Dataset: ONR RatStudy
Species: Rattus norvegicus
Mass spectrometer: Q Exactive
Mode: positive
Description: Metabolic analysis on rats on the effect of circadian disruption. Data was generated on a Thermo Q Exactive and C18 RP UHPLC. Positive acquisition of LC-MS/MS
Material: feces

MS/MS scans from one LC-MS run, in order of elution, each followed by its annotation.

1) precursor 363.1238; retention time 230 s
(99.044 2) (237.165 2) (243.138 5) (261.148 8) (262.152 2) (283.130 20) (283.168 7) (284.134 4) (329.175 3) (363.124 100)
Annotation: C17H24NaO5S+; most likely C17H24O5S as [M+Na]+. No structure assigned. Another ion of the same compound would help confirm this. Estimated probability 0.90.
Fragment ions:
  363.124 = C17H24NaO5S+ precursor
  283.168 = C17H24NaO2+ (loss of SO3)
  283.130 = C16H20NaO3+ (loss of CH4O2S)
  99.044 = C5H7O2+

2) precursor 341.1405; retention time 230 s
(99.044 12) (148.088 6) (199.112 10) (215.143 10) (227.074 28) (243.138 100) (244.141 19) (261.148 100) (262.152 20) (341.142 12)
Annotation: The ion is C17H25O5S+. Another ion of the same compound would help confirm this. Estimated probability 0.91.
Fragment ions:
  341.142 = C17H25O5S+ precursor
  261.148 = C16H21O3+ (loss of CH4O2S)
  243.138 = C16H19O2+ (loss of CH6O3S)
  227.074 = C11H15O3S+
  215.143 = C15H19O+
  199.112 = C14H15O+
  99.044 = C5H7O2+

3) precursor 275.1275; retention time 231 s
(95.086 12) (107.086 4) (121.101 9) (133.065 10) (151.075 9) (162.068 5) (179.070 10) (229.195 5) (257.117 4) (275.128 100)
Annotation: The ion is C16H19O4+. Estimated probability 1.00.
Fragment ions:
  275.128 = C16H19O4+ precursor
  257.117 = C16H17O3+ (loss of H2O)
  179.070 = C10H11O3+ (loss of C6H8O)
  151.075 = C9H11O2+
  133.065 = C9H9O+
  107.086 = C8H11+
  95.086 = C7H11+

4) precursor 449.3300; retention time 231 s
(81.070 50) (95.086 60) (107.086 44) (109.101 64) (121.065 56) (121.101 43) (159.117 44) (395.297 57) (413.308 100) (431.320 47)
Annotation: The ion is C27H45O5+. Likely class: Steroids and steroid derivatives. Estimated probability 1.00.
Fragment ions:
  413.308 = C27H41O3+ (loss of 2 H2O)
  395.297 = C27H39O2+ (loss of 3 H2O)
  159.117 = C12H15+
  121.065 = C8H9O+
  109.101 = C8H13+
  107.086 = C8H11+
  95.086 = C7H11+
  81.070 = C6H9+

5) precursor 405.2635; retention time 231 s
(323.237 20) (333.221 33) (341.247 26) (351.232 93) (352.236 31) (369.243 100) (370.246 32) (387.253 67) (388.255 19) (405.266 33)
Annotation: C24H37O5+; most likely C24H36O5 as [M+H]+. No structure assigned. Likely class: Steroids and steroid derivatives. Estimated probability 0.83.
Possible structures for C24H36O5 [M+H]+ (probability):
  5% 6,7-diketolithocholic acid, CC(CCC(=O)O)C1CCC2C3C(=O)C(=O)C4CC(O)CCC4(C)C3CCC12C
  4% 3alpha,12alpha-Dihydroxy-6-oxo-5beta-chol-7-en-24-oic Acid, CC(CCC(=O)O)C1CCC2C3=CC(=O)C4CC(O)CCC4(C)C3CC(O)C21C
  3% 2beta,3beta-Dihydroxy-6-oxo-5alpha-chol-7-en-24-oic acid, CC(CCC(=O)O)C1CCC2C3=CC(=O)C4CC(O)C(O)CC4(C)C3CCC21C
  88% not listed
Fragment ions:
  405.266 = C24H37O5+ precursor
  387.253 = C24H35O4+ (loss of H2O)
  369.243 = C24H33O3+ (loss of 2 H2O)
  351.232 = C24H31O2+ (loss of 3 H2O)
  341.247 = C23H33O2+ (loss of CH2O2 + H2O)
  333.221 = C24H29O+ (loss of H8O4)
  323.237 = C23H31O+ (loss of CH6O4)

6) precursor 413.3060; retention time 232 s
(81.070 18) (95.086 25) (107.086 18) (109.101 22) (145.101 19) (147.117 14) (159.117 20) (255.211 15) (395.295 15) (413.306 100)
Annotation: The ion is C27H41O3+. Estimated probability 1.00.
Fragment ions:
  413.306 = C27H41O3+ precursor
  395.295 = C27H39O2+ (loss of H2O)
  255.211 = C19H27+
  159.117 = C12H15+
  147.117 = C11H15+
  145.101 = C11H13+
  109.101 = C8H13+
  107.086 = C8H11+
  95.086 = C7H11+
  81.070 = C6H9+

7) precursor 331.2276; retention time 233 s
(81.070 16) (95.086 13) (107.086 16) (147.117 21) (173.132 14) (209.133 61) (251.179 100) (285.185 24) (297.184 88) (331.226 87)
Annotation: The ion is C21H31O3+. Estimated probability 1.00.
Fragment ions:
  331.226 = C21H31O3+ precursor
  297.184 = C20H25O2+ (loss of CH6O)
  285.185 = C19H25O2+ (loss of C2H6O)
  251.179 = C19H23+ (loss of C2H8O3)
  173.132 = C13H17+
  147.117 = C11H15+
  107.086 = C8H11+
  95.086 = C7H11+
  81.070 = C6H9+

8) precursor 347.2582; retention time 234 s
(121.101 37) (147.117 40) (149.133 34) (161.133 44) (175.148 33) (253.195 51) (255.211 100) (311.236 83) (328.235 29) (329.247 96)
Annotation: The ion is C22H35O3+. Likely class: Steroids and steroid derivatives. Estimated probability 1.00.
Fragment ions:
  329.247 = C22H33O2+ (loss of H2O)
  311.236 = C22H31O+ (loss of 2 H2O)
  255.211 = C19H27+ (loss of C3H8O3)
  253.195 = C19H25+ (loss of C3H10O3)
  175.148 = C13H19+
  161.133 = C12H17+
  149.133 = C11H17+
  147.117 = C11H15+

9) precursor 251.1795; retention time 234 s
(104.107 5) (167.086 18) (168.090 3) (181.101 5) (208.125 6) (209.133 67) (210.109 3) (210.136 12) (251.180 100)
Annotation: The ion is C19H23+. Estimated probability 0.99.
Fragment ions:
  251.180 = C19H23+ precursor
  209.133 = C16H17+ (loss of C3H6)
  181.101 = C14H13+ (loss of C5H10)
  167.086 = C13H11+ (loss of C6H12)

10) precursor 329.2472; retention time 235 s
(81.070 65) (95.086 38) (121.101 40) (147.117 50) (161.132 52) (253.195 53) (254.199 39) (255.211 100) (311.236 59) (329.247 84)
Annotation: The ion is C22H33O2+. Likely class: Steroids and steroid derivatives. Estimated probability 1.00.
Fragment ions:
  329.247 = C22H33O2+ precursor
  311.236 = C22H31O+ (loss of H2O)
  255.211 = C19H27+ (loss of C3H6O2)
  253.195 = C19H25+ (loss of C3H8O2)
  161.132 = C12H17+
  147.117 = C11H15+
  95.086 = C7H11+
  81.070 = C6H9+

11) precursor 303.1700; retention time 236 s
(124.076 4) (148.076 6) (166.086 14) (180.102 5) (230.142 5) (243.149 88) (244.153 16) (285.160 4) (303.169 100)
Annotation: The ion is C17H23N2O3+. Likely class: Tetrapyrroles and derivatives. Estimated probability 0.99.
Fragment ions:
  303.169 = C17H23N2O3+ precursor
  285.160 = C17H21N2O2+ (loss of H2O)
  243.149 = C15H19N2O+ (loss of C2H4O2)
  180.102 = C10H14NO2+
  166.086 = C9H12NO2+
  148.076 = C9H10NO+
  124.076 = C7H10NO+

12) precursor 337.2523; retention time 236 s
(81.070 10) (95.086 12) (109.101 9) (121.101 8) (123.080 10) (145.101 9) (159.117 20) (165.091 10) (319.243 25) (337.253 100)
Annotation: Tentative composition C24H33O+. Estimated probability 0.53.
Fragment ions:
  337.253 = C24H33O+ precursor
  319.243 = C24H31+ (loss of H2O)
  159.117 = C12H15+
  145.101 = C11H13+
  123.080 = C8H11O+
  109.101 = C8H13+
  95.086 = C7H11+
  81.070 = C6H9+
